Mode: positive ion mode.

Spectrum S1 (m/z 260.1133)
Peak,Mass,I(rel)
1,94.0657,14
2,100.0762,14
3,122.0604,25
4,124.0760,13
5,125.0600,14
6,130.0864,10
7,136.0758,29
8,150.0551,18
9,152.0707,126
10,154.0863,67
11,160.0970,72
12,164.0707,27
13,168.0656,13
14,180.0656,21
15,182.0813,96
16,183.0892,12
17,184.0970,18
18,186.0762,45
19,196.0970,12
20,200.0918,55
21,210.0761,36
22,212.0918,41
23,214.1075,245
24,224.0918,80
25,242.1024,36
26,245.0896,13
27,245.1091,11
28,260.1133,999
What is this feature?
Ion C11H18NO6+, likely [M+H]+ of C11H17NO6; structure open. Likely class: Carboxylic acids and derivatives. Observed at 1.2 min.
Peak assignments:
- m/z 260.1133 C11H18NO6+ (precursor)
- m/z 242.1024 C11H16NO5+ loss of H2O
- m/z 224.0918 C11H14NO4+ loss of 2 H2O
- m/z 214.1075 C10H16NO4+ loss of CH2O2
- m/z 212.0918 C10H14NO4+ loss of CH4O2
- m/z 210.0761 C10H12NO4+ loss of CH6O2
- m/z 200.0918 C9H14NO4+ loss of C2H4O2
- m/z 196.0970 C10H14NO3+ loss of CH2O2 + H2O
- m/z 186.0762 C8H12NO4+ loss of C3H6O2
- m/z 184.0970 C9H14NO3+ loss of C2H4O3
- m/z 182.0813 C9H12NO3+ loss of C2H6O3
- m/z 180.0656 C9H10NO3+ loss of C2H8O3
- m/z 168.0656 C8H10NO3+ loss of C3H8O3
- m/z 164.0707 C9H10NO2+ loss of C2H8O4
- m/z 160.0970 C7H14NO3+ loss of C4H4O3
- m/z 154.0863 C8H12NO2+ loss of C3H6O4
- m/z 152.0707 C8H10NO2+ loss of C3H8O4
- m/z 150.0551 C8H8NO2+ loss of C3H10O4
- m/z 136.0758 C8H10NO+ loss of C3H8O5
- m/z 130.0864 C6H12NO2+ loss of C5H6O4
- m/z 125.0600 C7H9O2+ loss of C4H9NO4
- m/z 124.0760 C7H10NO+ loss of C4H8O5
- m/z 122.0604 C7H8NO+ loss of C4H10O5
- m/z 100.0762 C5H10NO+ loss of C6H8O5
- m/z 94.0657 C6H8N+ loss of C5H10O6

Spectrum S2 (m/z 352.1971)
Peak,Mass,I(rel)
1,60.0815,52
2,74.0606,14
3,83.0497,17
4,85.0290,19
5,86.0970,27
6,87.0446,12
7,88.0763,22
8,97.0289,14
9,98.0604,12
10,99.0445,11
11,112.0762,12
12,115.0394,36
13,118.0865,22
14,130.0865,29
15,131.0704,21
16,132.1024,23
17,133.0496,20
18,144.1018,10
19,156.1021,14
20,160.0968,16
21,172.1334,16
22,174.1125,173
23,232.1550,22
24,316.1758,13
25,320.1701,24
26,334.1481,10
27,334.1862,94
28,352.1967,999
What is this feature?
Ion formula C15H30NO8+; adduct and structure open. Observed at 1.1 min.
Peak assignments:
- m/z 352.1967 C15H30NO8+ (precursor)
- m/z 334.1862 C15H28NO7+ loss of H2O
- m/z 316.1758 C15H26NO6+ loss of 2 H2O
- m/z 232.1550 C11H22NO4+ loss of C4H8O4
- m/z 174.1125 C8H16NO3+ loss of C7H14O5
- m/z 172.1334 C9H18NO2+ loss of C6H12O6
- m/z 160.0968 C7H14NO3+ loss of C8H16O5
- m/z 156.1021 C8H14NO2+ loss of C7H16O6
- m/z 144.1018 C7H14NO2+
- m/z 133.0496 C5H9O4+
- m/z 132.1024 C6H14NO2+
- m/z 131.0704 C6H11O3+
- m/z 130.0865 C6H12NO2+
- m/z 118.0865 C5H12NO2+
- m/z 115.0394 C5H7O3+
- m/z 112.0762 C6H10NO+
- m/z 99.0445 C5H7O2+
- m/z 98.0604 C5H8NO+
- m/z 97.0289 C5H5O2+
- m/z 88.0763 C4H10NO+
- m/z 87.0446 C4H7O2+
- m/z 86.0970 C5H12N+
- m/z 85.0290 C4H5O2+
- m/z 83.0497 C5H7O+
- m/z 74.0606 C3H8NO+
- m/z 60.0815 C3H10N+

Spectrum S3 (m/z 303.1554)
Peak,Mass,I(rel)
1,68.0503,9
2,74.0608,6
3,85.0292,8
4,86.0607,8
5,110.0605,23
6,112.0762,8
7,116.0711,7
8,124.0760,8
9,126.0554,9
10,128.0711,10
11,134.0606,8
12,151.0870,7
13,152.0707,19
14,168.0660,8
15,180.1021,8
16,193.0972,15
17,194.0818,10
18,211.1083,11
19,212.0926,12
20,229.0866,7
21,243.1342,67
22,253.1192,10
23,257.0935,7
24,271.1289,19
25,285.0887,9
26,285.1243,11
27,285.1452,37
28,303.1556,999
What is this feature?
Tentative composition C13H23N2O6+. Observed at 1.4 min.
Peak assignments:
- m/z 303.1556 C13H23N2O6+ (precursor)
- m/z 285.1452 C13H21N2O5+ loss of H2O
- m/z 271.1289 C12H19N2O5+ loss of CH4O
- m/z 253.1192 C12H17N2O4+ loss of CH6O2
- m/z 243.1342 C11H19N2O4+ loss of C2H4O2
- m/z 212.0926 C10H14NO4+ loss of C3H9NO2
- m/z 211.1083 C10H15N2O3+ loss of C3H8O3
- m/z 194.0818 C10H12NO3+ loss of C3H11NO3
- m/z 193.0972 C10H13N2O2+ loss of C3H10O4
- m/z 180.1021 C10H14NO2+ loss of C3H9NO4
- m/z 168.0660 C8H10NO3+ loss of C5H13NO3
- m/z 152.0707 C8H10NO2+ loss of C5H13NO4
- m/z 151.0870 C8H11N2O+ loss of C5H12O5
- m/z 134.0606 C8H8NO+ loss of C5H15NO5
- m/z 128.0711 C6H10NO2+ loss of C7H13NO4
- m/z 126.0554 C6H8NO2+ loss of C7H15NO4
- m/z 124.0760 C7H10NO+ loss of C6H13NO5
- m/z 116.0711 C5H10NO2+ loss of C8H13NO4
- m/z 112.0762 C6H10NO+ loss of C7H13NO5
- m/z 110.0605 C6H8NO+ loss of C7H15NO5
- m/z 86.0607 C4H8NO+
- m/z 85.0292 C4H5O2+
- m/z 74.0608 C3H8NO+
- m/z 68.0503 C4H6N+

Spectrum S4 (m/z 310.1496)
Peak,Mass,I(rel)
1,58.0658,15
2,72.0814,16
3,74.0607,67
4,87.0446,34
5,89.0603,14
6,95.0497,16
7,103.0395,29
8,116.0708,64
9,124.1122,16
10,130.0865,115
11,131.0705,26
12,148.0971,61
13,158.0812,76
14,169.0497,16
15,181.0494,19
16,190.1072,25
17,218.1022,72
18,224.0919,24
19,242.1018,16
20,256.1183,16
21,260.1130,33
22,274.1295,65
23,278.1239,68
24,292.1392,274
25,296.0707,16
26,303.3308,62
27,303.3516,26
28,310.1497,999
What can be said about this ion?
Ion C12H24NO8+, likely [M+H]+ of C12H23NO8; structure open. Observed at 0.8 min.
Peak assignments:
- m/z 310.1497 C12H24NO8+ (precursor)
- m/z 292.1392 C12H22NO7+ loss of H2O
- m/z 278.1239 C11H20NO7+ loss of CH4O
- m/z 274.1295 C12H20NO6+ loss of 2 H2O
- m/z 260.1130 C11H18NO6+ loss of CH6O2
- m/z 256.1183 C12H18NO5+ loss of 3 H2O
- m/z 224.0919 C11H14NO4+ loss of CH10O4
- m/z 218.1022 C9H16NO5+ loss of C3H8O3
- m/z 190.1072 C8H16NO4+ loss of C4H8O4
- m/z 181.0494 C9H9O4+ loss of C3H15NO4
- m/z 169.0497 C8H9O4+ loss of C4H15NO4
- m/z 158.0812 C7H12NO3+ loss of C5H12O5
- m/z 148.0971 C6H14NO3+ loss of C6H10O5
- m/z 131.0705 C6H11O3+ loss of C6H13NO5
- m/z 130.0865 C6H12NO2+ loss of C6H12O6
- m/z 124.1122 C8H14N+ loss of C4H10O8
- m/z 116.0708 C5H10NO2+ loss of C7H14O6
- m/z 103.0395 C4H7O3+
- m/z 95.0497 C6H7O+
- m/z 89.0603 C4H9O2+
- m/z 87.0446 C4H7O2+
- m/z 74.0607 C3H8NO+
- m/z 72.0814 C4H10N+
- m/z 58.0658 C3H8N+

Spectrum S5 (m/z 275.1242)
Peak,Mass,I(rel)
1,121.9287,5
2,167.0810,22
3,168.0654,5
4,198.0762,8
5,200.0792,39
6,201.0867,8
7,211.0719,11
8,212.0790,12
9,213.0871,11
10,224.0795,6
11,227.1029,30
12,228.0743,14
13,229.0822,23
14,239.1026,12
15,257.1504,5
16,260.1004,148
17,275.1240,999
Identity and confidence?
Ion C11H19N2O6+, likely [M+H]+ of C11H18N2O6; structure open. Observed at 1.0 min.
Peak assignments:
- m/z 275.1240 C11H19N2O6+ (precursor)
- m/z 260.1004 C10H16N2O6+•
- m/z 239.1026 C11H15N2O4+ loss of 2 H2O
- m/z 229.0822 C9H13N2O5+ loss of C2H6O
- m/z 227.1029 C10H15N2O4+ loss of CH4O2
- m/z 213.0871 C9H13N2O4+ loss of C2H6O2
- m/z 211.0719 C9H11N2O4+ loss of C2H8O2
- m/z 201.0867 C8H13N2O4+ loss of C3H6O2
- m/z 200.0792 C8H12N2O4+•
- m/z 198.0762 C9H12NO4+ loss of C2H7NO2
- m/z 167.0810 C8H11N2O2+ loss of C3H8O4

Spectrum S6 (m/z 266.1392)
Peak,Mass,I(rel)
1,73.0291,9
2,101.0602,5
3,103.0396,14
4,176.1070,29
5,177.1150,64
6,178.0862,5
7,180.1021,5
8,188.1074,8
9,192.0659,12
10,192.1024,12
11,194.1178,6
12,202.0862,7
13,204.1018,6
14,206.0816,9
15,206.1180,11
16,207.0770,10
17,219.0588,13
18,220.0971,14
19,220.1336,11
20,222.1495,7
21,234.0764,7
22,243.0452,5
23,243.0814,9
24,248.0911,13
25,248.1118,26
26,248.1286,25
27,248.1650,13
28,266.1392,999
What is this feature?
Ion formula C14H20NO4+; adduct and structure open. Observed at 1.3 min.
Peak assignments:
- m/z 266.1392 C14H20NO4+ (precursor)
- m/z 248.1286 C14H18NO3+ loss of H2O
- m/z 222.1495 C13H20NO2+ loss of CO2
- m/z 220.1336 C13H18NO2+ loss of CH2O2
- m/z 220.0971 C12H14NO3+ loss of C2H6O
- m/z 206.1180 C12H16NO2+ loss of C2H4O2
- m/z 206.0816 C11H12NO3+ loss of C3H8O
- m/z 204.1018 C12H14NO2+ loss of C2H6O2
- m/z 202.0862 C12H12NO2+ loss of C2H8O2
- m/z 194.1178 C11H16NO2+ loss of C3H4O2
- m/z 192.1024 C11H14NO2+ loss of C3H6O2
- m/z 192.0659 C10H10NO3+ loss of C4H10O
- m/z 188.1074 C12H14NO+ loss of C2H6O3
- m/z 180.1021 C10H14NO2+ loss of C4H6O2
- m/z 178.0862 C10H12NO2+ loss of C4H8O2
- m/z 176.1070 C11H14NO+ loss of C3H6O3
- m/z 103.0396 C4H7O3+ loss of C10H13NO
- m/z 101.0602 C5H9O2+ loss of C9H11NO2
- m/z 73.0291 C3H5O2+ loss of C11H15NO2

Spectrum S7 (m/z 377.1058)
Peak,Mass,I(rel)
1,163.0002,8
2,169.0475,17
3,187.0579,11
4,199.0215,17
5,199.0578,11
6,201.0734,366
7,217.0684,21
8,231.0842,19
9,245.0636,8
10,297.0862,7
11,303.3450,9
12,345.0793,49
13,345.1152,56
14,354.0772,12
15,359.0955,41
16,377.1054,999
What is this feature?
Ion C13H22NaO11+, likely [M+Na]+ of C13H22O11; structure open. Observed at 1.1 min.
Peak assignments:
- m/z 377.1054 C13H22NaO11+ (precursor)
- m/z 359.0955 C13H20NaO10+ loss of H2O
- m/z 345.0793 C12H18NaO10+ loss of CH4O
- m/z 231.0842 C8H16NaO6+ loss of C5H6O5
- m/z 217.0684 C7H14NaO6+ loss of C6H8O5
- m/z 201.0734 C7H14NaO5+ loss of C6H8O6
- m/z 199.0215 C6H8NaO6+ loss of C7H14O5
- m/z 169.0475 C6H10NaO4+

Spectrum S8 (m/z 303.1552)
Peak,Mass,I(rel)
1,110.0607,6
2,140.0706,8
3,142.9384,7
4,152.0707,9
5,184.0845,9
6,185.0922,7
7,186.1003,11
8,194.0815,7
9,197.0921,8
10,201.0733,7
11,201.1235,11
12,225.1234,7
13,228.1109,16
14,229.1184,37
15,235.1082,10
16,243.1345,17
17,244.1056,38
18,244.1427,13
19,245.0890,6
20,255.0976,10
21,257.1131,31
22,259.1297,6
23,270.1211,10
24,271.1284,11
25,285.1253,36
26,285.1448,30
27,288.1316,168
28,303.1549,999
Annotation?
Ion C13H23N2O6+, likely [M+H]+ of C13H22N2O6; structure open. Observed at 0.9 min.
Peak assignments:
- m/z 303.1549 C13H23N2O6+ (precursor)
- m/z 288.1316 C12H20N2O6+•
- m/z 285.1448 C13H21N2O5+ loss of H2O
- m/z 257.1131 C11H17N2O5+ loss of C2H6O
- m/z 255.0976 C11H15N2O5+ loss of C2H8O
- m/z 244.1056 C10H16N2O5+•
- m/z 243.1345 C11H19N2O4+ loss of C2H4O2
- m/z 235.1082 C12H15N2O3+ loss of CH8O3
- m/z 229.1184 C10H17N2O4+ loss of C3H6O2
- m/z 225.1234 C11H17N2O3+ loss of C2H6O3
- m/z 201.1235 C9H17N2O3+ loss of C4H6O3
- m/z 197.0921 C9H13N2O3+ loss of C4H10O3
- m/z 194.0815 C10H12NO3+ loss of C3H11NO3
- m/z 152.0707 C8H10NO2+ loss of C5H13NO4
- m/z 140.0706 C7H10NO2+ loss of C6H13NO4
Structure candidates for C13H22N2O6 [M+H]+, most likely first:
- Palythinol, COC1=C(NC(C)CO)CC(O)(CO)CC1=NCC(=O)O: 0.09
- COC1=C(NCC(C)O)CC(O)(CO)CC1=NCC(=O)O: 0.07
- something else: 0.84

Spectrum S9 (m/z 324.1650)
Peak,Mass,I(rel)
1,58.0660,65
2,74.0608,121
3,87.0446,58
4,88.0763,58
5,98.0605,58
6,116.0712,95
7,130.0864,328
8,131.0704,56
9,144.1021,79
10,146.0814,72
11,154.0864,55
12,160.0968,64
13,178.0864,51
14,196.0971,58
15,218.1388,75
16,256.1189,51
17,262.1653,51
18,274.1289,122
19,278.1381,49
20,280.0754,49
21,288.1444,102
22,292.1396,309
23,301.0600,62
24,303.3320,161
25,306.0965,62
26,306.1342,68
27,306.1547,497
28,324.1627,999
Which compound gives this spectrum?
Ion C13H26NO8+, likely [M+H]+ of C13H25NO8; structure open. Observed at 1.1 min.
Peak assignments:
- m/z 324.1627 C13H26NO8+ (precursor)
- m/z 306.1547 C13H24NO7+ loss of H2O
- m/z 292.1396 C12H22NO7+ loss of CH4O
- m/z 288.1444 C13H22NO6+ loss of 2 H2O
- m/z 274.1289 C12H20NO6+ loss of CH6O2
- m/z 262.1653 C12H24NO5+ loss of CH2O3
- m/z 256.1189 C12H18NO5+ loss of CH8O3
- m/z 218.1388 C10H20NO4+ loss of C3H6O4
- m/z 196.0971 C10H14NO3+ loss of C3H12O5
- m/z 178.0864 C10H12NO2+ loss of C3H14O6
- m/z 160.0968 C7H14NO3+ loss of C6H12O5
- m/z 154.0864 C8H12NO2+ loss of C5H14O6
- m/z 146.0814 C6H12NO3+ loss of C7H14O5
- m/z 144.1021 C7H14NO2+ loss of C6H12O6
- m/z 131.0704 C6H11O3+ loss of C7H15NO5
- m/z 130.0864 C6H12NO2+ loss of C7H14O6
- m/z 116.0712 C5H10NO2+
- m/z 98.0605 C5H8NO+
- m/z 88.0763 C4H10NO+
- m/z 87.0446 C4H7O2+
- m/z 74.0608 C3H8NO+
- m/z 58.0660 C3H8N+

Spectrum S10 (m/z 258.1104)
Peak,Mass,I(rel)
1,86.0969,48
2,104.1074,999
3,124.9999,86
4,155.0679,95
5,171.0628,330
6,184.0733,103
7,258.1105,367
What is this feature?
Ion formula C8H21NO6P+; adduct and structure open. Observed at 0.8 min.
Peak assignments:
- m/z 258.1105 C8H21NO6P+ (precursor)
- m/z 184.0733 C5H15NO4P+ loss of C3H6O2
- m/z 124.9999 C2H6O4P+ loss of C6H15NO2
- m/z 104.1074 C5H14NO+ loss of C3H7O5P
- m/z 86.0969 C5H12N+ loss of C3H9O6P

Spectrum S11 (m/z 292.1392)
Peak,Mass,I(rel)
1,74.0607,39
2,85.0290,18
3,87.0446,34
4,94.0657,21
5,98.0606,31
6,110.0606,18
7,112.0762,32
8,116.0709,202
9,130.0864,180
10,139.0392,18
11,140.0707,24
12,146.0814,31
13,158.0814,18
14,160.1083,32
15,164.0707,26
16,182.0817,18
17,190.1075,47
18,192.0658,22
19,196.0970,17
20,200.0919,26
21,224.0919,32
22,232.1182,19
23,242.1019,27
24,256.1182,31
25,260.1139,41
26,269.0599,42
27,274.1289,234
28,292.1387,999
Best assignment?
Ion formula C12H22NO7+; adduct and structure open. Observed at 1.1 min.
Peak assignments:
- m/z 292.1387 C12H22NO7+ (precursor)
- m/z 274.1289 C12H20NO6+ loss of H2O
- m/z 260.1139 C11H18NO6+ loss of CH4O
- m/z 256.1182 C12H18NO5+ loss of 2 H2O
- m/z 242.1019 C11H16NO5+ loss of CH6O2
- m/z 232.1182 C10H18NO5+ loss of C2H4O2
- m/z 224.0919 C11H14NO4+ loss of CH8O3
- m/z 200.0919 C9H14NO4+ loss of C3H8O3
- m/z 196.0970 C10H14NO3+ loss of C2H8O4
- m/z 192.0658 C10H10NO3+ loss of C2H12O4
- m/z 190.1075 C8H16NO4+ loss of C4H6O3
- m/z 182.0817 C9H12NO3+ loss of C3H10O4
- m/z 164.0707 C9H10NO2+ loss of C3H12O5
- m/z 158.0814 C7H12NO3+ loss of C5H10O4
- m/z 146.0814 C6H12NO3+ loss of C6H10O4
- m/z 140.0707 C7H10NO2+ loss of C5H12O5
- m/z 139.0392 C7H7O3+ loss of C5H15NO4
- m/z 130.0864 C6H12NO2+ loss of C6H10O5
- m/z 116.0709 C5H10NO2+ loss of C7H12O5
- m/z 112.0762 C6H10NO+ loss of C6H12O6
- m/z 110.0606 C6H8NO+ loss of C6H14O6
- m/z 98.0606 C5H8NO+ loss of C7H14O6
- m/z 94.0657 C6H8N+ loss of C6H14O7
- m/z 87.0446 C4H7O2+
- m/z 85.0290 C4H5O2+
- m/z 74.0607 C3H8NO+

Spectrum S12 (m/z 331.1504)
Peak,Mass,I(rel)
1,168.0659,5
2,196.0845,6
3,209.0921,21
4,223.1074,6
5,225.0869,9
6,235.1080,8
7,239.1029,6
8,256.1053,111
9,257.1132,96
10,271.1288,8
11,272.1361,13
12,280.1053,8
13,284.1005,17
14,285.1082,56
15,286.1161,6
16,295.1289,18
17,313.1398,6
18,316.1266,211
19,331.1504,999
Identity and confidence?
Ion C14H23N2O7+, likely [M+H]+ of C14H22N2O7; structure open. Observed at 1.2 min.
Peak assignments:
- m/z 331.1504 C14H23N2O7+ (precursor)
- m/z 316.1266 C13H20N2O7+•
- m/z 295.1289 C14H19N2O5+ loss of 2 H2O
- m/z 285.1082 C12H17N2O6+ loss of C2H6O
- m/z 257.1132 C11H17N2O5+ loss of C3H6O2
- m/z 256.1053 C11H16N2O5+•
- m/z 225.0869 C10H13N2O4+ loss of C4H10O3
- m/z 209.0921 C10H13N2O3+ loss of C4H10O4

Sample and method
Listed for the study as a whole: Synechococcus, environmental samples
MS platform: Orbitrap QExactive HF
Study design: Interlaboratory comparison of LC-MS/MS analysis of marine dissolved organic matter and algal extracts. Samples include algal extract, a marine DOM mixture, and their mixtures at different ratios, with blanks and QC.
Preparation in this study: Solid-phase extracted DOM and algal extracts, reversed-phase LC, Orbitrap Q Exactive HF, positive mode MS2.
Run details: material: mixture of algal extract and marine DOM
Dataset: DOM Interlab-LCMS 2021 - lab15
